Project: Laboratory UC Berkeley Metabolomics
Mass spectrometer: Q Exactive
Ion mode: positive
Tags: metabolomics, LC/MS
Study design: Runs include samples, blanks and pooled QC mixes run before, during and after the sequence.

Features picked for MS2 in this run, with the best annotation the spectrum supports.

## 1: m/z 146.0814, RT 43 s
100.0757=100 C5H10NO+ (loss of CH2O2)
100.1120=93
99.0441=61 C5H7O2+ (loss of CH5NO)
146.0813=55 precursor
128.0710=43 C6H10NO2+ (loss of H2O)
86.0600=31 C4H8NO+ (loss of C2H4O2)
72.0810=30 C4H10N+ (loss of C2H2O3)
111.0441=28 C6H7O2+ (loss of H2O + NH3)
122.0194=28
84.0445=27 C4H6NO+ (loss of C2H6O2)
72.0446=26 C3H6NO+ (loss of C3H6O2)
56.0499=26 C3H6N+ (loss of C3H6O3)
102.0914=26 C5H12NO+ (loss of CO2)
130.0503=22 C5H8NO3+ (loss of CH4)
58.0656=22 C3H8N+ (loss of C3H4O3)
87.0679=19
101.0597=18 C5H9O2+ (loss of CH3NO)
102.0550=18 C4H8NO2+ (loss of C2H4O)
ID: Ion C6H12NO3+, likely [M+H]+ of C6H11NO3; structure open.

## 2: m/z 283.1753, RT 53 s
89.0598=100 C4H9O2+
164.9300=57
133.0863=41 C6H13O3+
239.1490=36 C10H23O6+ (loss of C2H4O)
73.0287=29 C3H5O2+
87.0441=13 C4H7O2+
177.1125=10 C8H17O4+
237.0004=8
126.1208=8
181.0973=8
87.0547=7
52.9362=7
84.0909=7
57.0704=7 C4H9+
51.9944=6
51.9960=6
ID: Ion C12H27O7+, likely [M+H]+ of C12H26O7; structure open.
Structure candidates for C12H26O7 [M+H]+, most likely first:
  Hexaethylene glycol, OCCOCCOCCOCCOCCOCCO: 0.39
  something else: 0.61

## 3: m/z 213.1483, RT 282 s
137.0965=100 C9H13O+ (loss of C3H8O2)
88.0758=70
121.1015=53 C9H13+ (loss of C3H8O3)
123.0806=50 C8H11O+ (loss of C4H10O2)
195.1387=38 C12H19O2+ (loss of H2O)
97.0649=35 C6H9O+
177.1277=35 C12H17O+ (loss of 2 H2O)
95.0856=33 C7H11+
149.1329=30 C11H17+ (loss of CH2O2 + H2O)
109.1015=28 C8H13+
100.1123=24
72.0812=21
107.0858=20 C8H11+
111.0806=20 C7H11O+
119.0860=18 C9H11+ (loss of C3H10O3)
69.0703=18 C5H9+
98.0965=17
93.0701=17 C7H9+
ID: Ion C12H21O3+, likely [M+H]+ of C12H20O3; structure open.

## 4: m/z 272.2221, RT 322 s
254.2115=100 C15H28NO2+ (loss of H2O)
90.9765=59
95.0856=25 C7H11+
208.2062=24 C14H26N+ (loss of CH2O2 + H2O)
109.1014=22 C8H13+
228.1959=21 C13H26NO2+ (loss of C2H4O)
81.0700=21 C6H9+
236.2013=14 C15H26NO+ (loss of 2 H2O)
175.1477=12 C13H19+ (loss of C2H11NO3)
135.1170=11 C10H15+
255.2144=10
121.1012=9 C9H13+
97.1012=9 C7H13+
69.0702=9 C5H9+
139.9064=8
267.2685=8
135.1393=8
216.1486=8
ID: The ion is C15H30NO3+.
